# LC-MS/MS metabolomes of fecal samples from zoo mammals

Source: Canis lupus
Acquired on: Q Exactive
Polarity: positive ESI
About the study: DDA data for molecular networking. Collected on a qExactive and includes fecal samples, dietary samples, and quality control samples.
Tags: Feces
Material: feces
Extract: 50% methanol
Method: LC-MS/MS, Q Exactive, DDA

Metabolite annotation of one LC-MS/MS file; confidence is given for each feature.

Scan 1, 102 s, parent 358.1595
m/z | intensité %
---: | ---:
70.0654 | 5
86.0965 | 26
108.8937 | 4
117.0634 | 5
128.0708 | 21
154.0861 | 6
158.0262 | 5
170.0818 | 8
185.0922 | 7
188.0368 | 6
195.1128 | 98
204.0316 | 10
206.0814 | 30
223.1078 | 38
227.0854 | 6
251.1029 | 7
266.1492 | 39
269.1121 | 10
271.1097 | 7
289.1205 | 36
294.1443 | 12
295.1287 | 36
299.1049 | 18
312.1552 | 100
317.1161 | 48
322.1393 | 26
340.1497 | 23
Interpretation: Ion formula C15H24N3O7+; adduct and structure open.
Peak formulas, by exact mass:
  70.0654: C4H8N+
  86.0965: C5H12N+
  128.0708: C6H10NO2+
  154.0861: C8H12NO2+
  170.0818: C8H12NO3+
  185.0922: C8H13N2O3+
  195.1128: C10H15N2O2+
  206.0814: C11H12NO3+
  223.1078: C11H15N2O3+
  251.1029: C12H15N2O4+
  266.1492: C13H20N3O3+ (loss of C2H4O4)
  294.1443: C14H20N3O4+ (loss of CH2O2 + H2O)
  295.1287: C14H19N2O5+ (loss of CH5NO2)
  312.1552: C14H22N3O5+ (loss of CH2O2)
  322.1393: C15H20N3O5+ (loss of 2 H2O)
  340.1497: C15H22N3O6+ (loss of H2O)

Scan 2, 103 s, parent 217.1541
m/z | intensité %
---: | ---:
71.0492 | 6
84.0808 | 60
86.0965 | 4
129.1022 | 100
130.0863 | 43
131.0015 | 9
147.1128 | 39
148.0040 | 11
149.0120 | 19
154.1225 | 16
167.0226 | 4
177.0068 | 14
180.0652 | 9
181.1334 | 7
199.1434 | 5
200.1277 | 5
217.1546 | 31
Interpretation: Lys-C4:0, C10H20N2O3, [M+H]+, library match (level 2). SMILES CCCC(=O)NC(CCCCN)C(=O)O The spectrum does not separate it from C4:0 N-Acyl Lysine (CCCC(=O)NCCCCC(N)C(=O)O).
Peak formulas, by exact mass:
  71.0492: C4H7O+
  84.0808: C5H10N+
  129.1022: C6H13N2O+ (loss of C4H8O2)
  130.0863: C6H12NO2+ (loss of C4H9NO)
  147.1128: C6H15N2O2+ (loss of C4H6O)
  154.1225: C9H16NO+ (loss of CH5NO2)
  181.1334: C10H17N2O+ (loss of 2 H2O)
  199.1434: C10H19N2O2+ (loss of H2O)
  200.1277: C10H18NO3+ (loss of NH3)
  217.1546: C10H21N2O3+ precursor

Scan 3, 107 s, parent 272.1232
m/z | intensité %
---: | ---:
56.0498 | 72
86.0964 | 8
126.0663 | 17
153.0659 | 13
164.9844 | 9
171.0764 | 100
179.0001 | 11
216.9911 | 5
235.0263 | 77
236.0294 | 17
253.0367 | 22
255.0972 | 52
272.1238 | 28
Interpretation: Ion formula C11H18N3O5+; adduct and structure open. Likely class: Carboxylic acids and derivatives.
Peak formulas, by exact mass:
  56.0498: C3H6N+
  86.0964: C5H12N+
  126.0663: C5H8N3O+
  153.0659: C7H9N2O2+
  171.0764: C7H11N2O3+
  255.0972: C11H15N2O5+ (loss of NH3)
  272.1238: C11H18N3O5+ precursor

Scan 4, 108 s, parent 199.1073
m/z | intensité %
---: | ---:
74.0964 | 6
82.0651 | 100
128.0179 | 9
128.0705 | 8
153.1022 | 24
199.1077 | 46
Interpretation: Ion formula C9H15N2O3+; adduct and structure open. Likely class: Carboxylic acids and derivatives.
Peak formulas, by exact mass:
  74.0964: C4H12N+
  82.0651: C5H8N+
  128.0705: C6H10NO2+ (loss of C3H5NO)
  153.1022: C8H13N2O+ (loss of CH2O2)
  199.1077: C9H15N2O3+ precursor

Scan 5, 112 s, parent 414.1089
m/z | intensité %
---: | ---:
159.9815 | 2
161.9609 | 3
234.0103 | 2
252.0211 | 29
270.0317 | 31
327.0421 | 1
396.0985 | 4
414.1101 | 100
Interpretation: No annotation.

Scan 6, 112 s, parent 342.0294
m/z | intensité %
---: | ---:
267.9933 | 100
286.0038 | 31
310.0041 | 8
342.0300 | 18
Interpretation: Unassigned.

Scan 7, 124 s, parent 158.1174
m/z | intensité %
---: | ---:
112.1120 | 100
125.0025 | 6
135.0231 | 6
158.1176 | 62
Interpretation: C8H16NO2+; most likely C8H15NO2 as [M+H]+. No structure assigned.
Peak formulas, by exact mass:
  112.1120: C7H14N+ (loss of CH2O2)
  158.1176: C8H16NO2+ precursor

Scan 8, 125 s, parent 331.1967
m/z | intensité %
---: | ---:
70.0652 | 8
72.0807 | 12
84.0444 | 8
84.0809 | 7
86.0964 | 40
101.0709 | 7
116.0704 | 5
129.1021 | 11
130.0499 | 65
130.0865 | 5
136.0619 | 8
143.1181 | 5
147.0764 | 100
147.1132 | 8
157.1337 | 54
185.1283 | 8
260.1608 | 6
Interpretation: C14H27N4O5+; most likely C14H26N4O5 as [M+H]+. No structure assigned.
Candidates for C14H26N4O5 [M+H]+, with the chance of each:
  Ala-Leu-Gln, CC(C)CC(NC(=O)C(C)N)C(=O)NC(CCC(N)=O)C(=O)O (25%)
  Ala-Ile-Gln, CCC(C)C(NC(=O)C(C)N)C(=O)NC(CCC(N)=O)C(=O)O (11%)
  something else (64%)
Peak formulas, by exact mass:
  70.0652: C4H8N+
  72.0807: C4H10N+
  84.0444: C4H6NO+
  84.0809: C5H10N+
  86.0964: C5H12N+
  101.0709: C4H9N2O+
  116.0704: C5H10NO2+
  129.1021: C6H13N2O+
  130.0499: C5H8NO3+
  130.0865: C6H12NO2+
  143.1181: C7H15N2O+
  147.0764: C5H11N2O3+
  147.1132: C6H15N2O2+
  157.1337: C8H17N2O+
  185.1283: C9H17N2O2+
  260.1608: C11H22N3O4+ (loss of C3H5NO)

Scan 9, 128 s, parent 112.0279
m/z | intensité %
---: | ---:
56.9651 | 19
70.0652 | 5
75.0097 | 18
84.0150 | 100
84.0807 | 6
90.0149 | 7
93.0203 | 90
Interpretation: No confident match or formula.

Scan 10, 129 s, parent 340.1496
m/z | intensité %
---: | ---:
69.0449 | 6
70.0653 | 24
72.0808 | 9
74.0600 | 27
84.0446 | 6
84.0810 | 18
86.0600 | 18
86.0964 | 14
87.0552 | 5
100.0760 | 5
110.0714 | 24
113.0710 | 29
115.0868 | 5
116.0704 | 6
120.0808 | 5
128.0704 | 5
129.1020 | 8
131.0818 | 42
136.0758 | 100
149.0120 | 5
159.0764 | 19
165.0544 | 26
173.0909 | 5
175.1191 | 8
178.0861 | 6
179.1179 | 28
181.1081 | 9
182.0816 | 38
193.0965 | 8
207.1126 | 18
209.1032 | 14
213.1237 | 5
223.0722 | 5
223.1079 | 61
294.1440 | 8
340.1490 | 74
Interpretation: C15H22N3O6+; most likely C15H21N3O6 as [M+H]+. No structure assigned.
Peak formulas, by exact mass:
  69.0449: C3H5N2+
  70.0653: C4H8N+
  72.0808: C4H10N+
  74.0600: C3H8NO+
  84.0446: C4H6NO+
  84.0810: C5H10N+
  86.0600: C4H8NO+
  86.0964: C5H12N+
  87.0552: C3H7N2O+
  100.0760: C5H10NO+
  110.0714: C5H8N3+
  113.0710: C5H9N2O+
  115.0868: C5H11N2O+
  116.0704: C5H10NO2+
  120.0808: C8H10N+
  128.0704: C6H10NO2+
  129.1020: C6H13N2O+
  131.0818: C5H11N2O2+
  136.0758: C8H10NO+
  159.0764: C6H11N2O3+
  165.0544: C9H9O3+
  178.0861: C10H12NO2+
  179.1179: C10H15N2O+
  182.0816: C9H12NO3+
  193.0965: C10H13N2O2+
  207.1126: C11H15N2O2+
  213.1237: C10H17N2O3+
  223.0722: C10H11N2O4+
  223.1079: C11H15N2O3+
  294.1440: C14H20N3O4+ (loss of CH2O2)
  340.1490: C15H22N3O6+ precursor

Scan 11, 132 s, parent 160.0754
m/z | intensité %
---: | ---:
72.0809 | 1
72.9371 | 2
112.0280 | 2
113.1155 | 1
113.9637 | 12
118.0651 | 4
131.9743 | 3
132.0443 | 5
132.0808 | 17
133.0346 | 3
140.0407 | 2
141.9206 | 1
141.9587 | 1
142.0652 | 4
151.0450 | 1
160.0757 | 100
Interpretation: Ion formula C10H10NO+; adduct and structure open.
Candidates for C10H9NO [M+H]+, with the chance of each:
  Indole-3-acetaldehyde, O=CCc1c[nH]c2ccccc12 (38%)
  something else (62%)
Peak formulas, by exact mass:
  118.0651: C8H8N+ (loss of C2H2O)
  132.0443: C8H6NO+ (loss of C2H4)
  132.0808: C9H10N+ (loss of CO)
  142.0652: C10H8N+ (loss of H2O)
  160.0757: C10H10NO+ precursor

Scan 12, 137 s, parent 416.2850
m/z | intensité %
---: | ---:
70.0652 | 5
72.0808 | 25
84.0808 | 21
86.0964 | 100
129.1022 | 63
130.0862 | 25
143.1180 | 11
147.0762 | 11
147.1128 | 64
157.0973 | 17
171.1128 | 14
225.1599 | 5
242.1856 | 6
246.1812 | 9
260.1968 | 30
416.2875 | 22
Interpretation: C19H38N5O5+; most likely C19H37N5O5 as [M+H]+. No structure assigned. Likely class: Polypeptides.
Peak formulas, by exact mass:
  70.0652: C4H8N+
  72.0808: C4H10N+
  84.0808: C5H10N+
  86.0964: C5H12N+
  129.1022: C6H13N2O+
  130.0862: C6H12NO2+
  143.1180: C7H15N2O+
  147.0762: C5H11N2O3+
  147.1128: C6H15N2O2+
  157.0973: C7H13N2O2+
  171.1128: C8H15N2O2+
  225.1599: C12H21N2O2+
  242.1856: C12H24N3O2+
  246.1812: C11H24N3O3+
  260.1968: C12H26N3O3+
  416.2875: C19H38N5O5+ precursor

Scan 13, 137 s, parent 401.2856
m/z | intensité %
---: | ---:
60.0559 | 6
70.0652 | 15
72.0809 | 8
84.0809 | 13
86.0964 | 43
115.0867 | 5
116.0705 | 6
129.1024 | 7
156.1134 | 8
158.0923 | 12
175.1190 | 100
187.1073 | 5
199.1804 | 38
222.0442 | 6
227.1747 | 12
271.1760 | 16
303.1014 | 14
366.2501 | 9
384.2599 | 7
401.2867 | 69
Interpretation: [M+H]+ of C18H36N6O4: isoleucylleucylarginine, CCC(C)C(N)C(=O)NC(CC(C)C)C(=O)NC(CCCN=C(N)N)C(=O)O, or an isomer much like it. Likely class: Polypeptides.
Candidates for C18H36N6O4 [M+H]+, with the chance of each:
  leucylleucylarginine, CC(C)CC(N)C(=O)NC(CC(C)C)C(=O)NC(CCCN=C(N)N)C(=O)O (30%)
  isoleucylleucylarginine, CCC(C)C(N)C(=O)NC(CC(C)C)C(=O)NC(CCCN=C(N)N)C(=O)O (4%)
  leucylisoleucylarginine, CCC(C)C(NC(=O)C(N)CC(C)C)C(=O)NC(CCCN=C(N)N)C(=O)O (3%)
  something else (63%)
Peak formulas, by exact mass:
  70.0652: C4H8N+
  72.0809: C4H10N+
  84.0809: C5H10N+
  86.0964: C5H12N+
  115.0867: C5H11N2O+
  116.0705: C5H10NO2+
  129.1024: C6H13N2O+
  156.1134: C7H14N3O+
  158.0923: C6H12N3O2+
  175.1190: C6H15N4O2+
  187.1073: C8H15N2O3+
  199.1804: C11H23N2O+
  227.1747: C12H23N2O2+
  271.1760: C12H23N4O3+
  366.2501: C18H32N5O3+ (loss of H2O + NH3)
  384.2599: C18H34N5O4+ (loss of NH3)
  401.2867: C18H37N6O4+ precursor

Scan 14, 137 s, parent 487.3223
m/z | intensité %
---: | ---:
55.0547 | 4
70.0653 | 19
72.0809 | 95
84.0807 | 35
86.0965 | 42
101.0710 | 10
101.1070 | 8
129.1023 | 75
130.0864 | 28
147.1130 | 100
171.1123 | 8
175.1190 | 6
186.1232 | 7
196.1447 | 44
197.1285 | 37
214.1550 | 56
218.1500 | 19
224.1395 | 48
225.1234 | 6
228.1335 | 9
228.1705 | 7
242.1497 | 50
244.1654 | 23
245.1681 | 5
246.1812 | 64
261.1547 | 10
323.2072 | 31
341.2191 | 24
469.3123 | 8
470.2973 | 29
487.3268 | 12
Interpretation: C22H43N6O6+; most likely C22H42N6O6 as [M+H]+. No structure assigned. Likely class: Polypeptides.
Candidates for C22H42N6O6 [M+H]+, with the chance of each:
  CC(C)CC(NC(=O)C(N)CCC(N)=O)C(=O)NC(C(=O)NC(CCCCN)C(=O)O)C(C)C (in silico) (14%)
  CCC(C)C(NC(=O)C(N)CCC(N)=O)C(=O)NC(C(=O)NC(CCCCN)C(=O)O)C(C)C (in silico) (5%)
  something else (81%)
Peak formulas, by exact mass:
  55.0547: C4H7+
  70.0653: C4H8N+
  72.0809: C4H10N+
  84.0807: C5H10N+
  86.0965: C5H12N+
  101.0710: C4H9N2O+
  101.1070: C5H13N2+
  129.1023: C6H13N2O+
  130.0864: C6H12NO2+
  147.1130: C6H15N2O2+
  171.1123: C8H15N2O2+
  175.1190: C6H15N4O2+
  186.1232: C8H16N3O2+
  196.1447: C10H18N3O+
  197.1285: C10H17N2O2+
  214.1550: C10H20N3O2+
  218.1500: C9H20N3O3+
  224.1395: C11H18N3O2+
  225.1234: C11H17N2O3+
  228.1335: C10H18N3O3+
  228.1705: C11H22N3O2+
  242.1497: C11H20N3O3+
  244.1654: C11H22N3O3+
  246.1812: C11H24N3O3+
  261.1547: C10H21N4O4+
  323.2072: C16H27N4O3+
  341.2191: C16H29N4O4+
  469.3123: C22H41N6O5+ (loss of H2O)
  470.2973: C22H40N5O6+ (loss of NH3)
  487.3268: C22H43N6O6+ precursor

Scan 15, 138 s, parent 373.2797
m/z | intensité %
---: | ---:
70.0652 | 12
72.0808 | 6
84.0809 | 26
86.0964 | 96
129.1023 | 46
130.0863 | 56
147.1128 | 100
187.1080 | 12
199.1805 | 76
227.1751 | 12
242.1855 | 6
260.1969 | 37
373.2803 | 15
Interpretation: Level 2: isoleucylisoleucyllysine | C18H36N4O4 | [M+H]+ | CCC(C)C(N)C(=O)NC(C(=O)NC(CCCCN)C(=O)O)C(C)CC Stereochemistry is not determined.
Peak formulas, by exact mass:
  70.0652: C4H8N+
  72.0808: C4H10N+
  84.0809: C5H10N+
  86.0964: C5H12N+
  129.1023: C6H13N2O+
  130.0863: C6H12NO2+
  147.1128: C6H15N2O2+
  199.1805: C11H23N2O+
  227.1751: C12H23N2O2+
  242.1855: C12H24N3O2+
  260.1969: C12H26N3O3+
  373.2803: C18H37N4O4+ precursor

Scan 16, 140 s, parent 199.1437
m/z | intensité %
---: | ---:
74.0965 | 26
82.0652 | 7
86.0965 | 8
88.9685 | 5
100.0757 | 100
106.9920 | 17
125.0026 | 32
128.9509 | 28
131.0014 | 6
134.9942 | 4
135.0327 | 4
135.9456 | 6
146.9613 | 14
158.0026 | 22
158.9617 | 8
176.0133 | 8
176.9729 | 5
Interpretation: Ion formula C10H19N2O2+; adduct and structure open.
Peak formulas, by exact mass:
  74.0965: C4H12N+
  82.0652: C5H8N+
  86.0965: C5H12N+
  100.0757: C5H10NO+ (loss of C5H9NO)

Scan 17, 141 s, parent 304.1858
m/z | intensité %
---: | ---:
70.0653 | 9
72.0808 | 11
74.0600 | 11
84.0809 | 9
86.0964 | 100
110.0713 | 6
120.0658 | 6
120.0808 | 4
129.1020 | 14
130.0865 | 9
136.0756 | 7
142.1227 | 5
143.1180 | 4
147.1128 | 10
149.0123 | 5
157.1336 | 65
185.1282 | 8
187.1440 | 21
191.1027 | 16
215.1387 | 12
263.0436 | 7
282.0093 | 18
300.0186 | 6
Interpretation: C13H26N3O5+; most likely C13H25N3O5 as [M+H]+. No structure assigned. Likely class: Polypeptides.
Candidates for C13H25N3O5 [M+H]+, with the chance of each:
  Ile-Ala-Thr, CCC(C)C(N)C(=O)NC(C)C(=O)NC(C(=O)O)C(C)O (23%)
  Leu-Ala-Thr, CC(C)CC(N)C(=O)NC(C)C(=O)NC(C(=O)O)C(C)O (6%)
  something else (71%)
Peak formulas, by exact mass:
  70.0653: C4H8N+
  72.0808: C4H10N+
  74.0600: C3H8NO+
  84.0809: C5H10N+
  86.0964: C5H12N+
  110.0713: C5H8N3+
  120.0658: C4H10NO3+
  120.0808: C8H10N+
  129.1020: C6H13N2O+
  130.0865: C6H12NO2+
  136.0756: C8H10NO+
  142.1227: C8H16NO+
  143.1180: C7H15N2O+
  147.1128: C6H15N2O2+
  157.1336: C8H17N2O+
  185.1282: C9H17N2O2+
  187.1440: C9H19N2O2+
  191.1027: C7H15N2O4+
  215.1387: C10H19N2O3+ (loss of C3H7NO2)

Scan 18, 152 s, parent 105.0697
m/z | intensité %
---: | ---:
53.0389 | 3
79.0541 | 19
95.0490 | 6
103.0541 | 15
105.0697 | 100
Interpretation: Ion formula C8H9+; adduct and structure open.
Peak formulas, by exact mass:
  53.0389: C4H5+ (loss of C4H4)
  79.0541: C6H7+ (loss of C2H2)
  105.0697: C8H9+ precursor
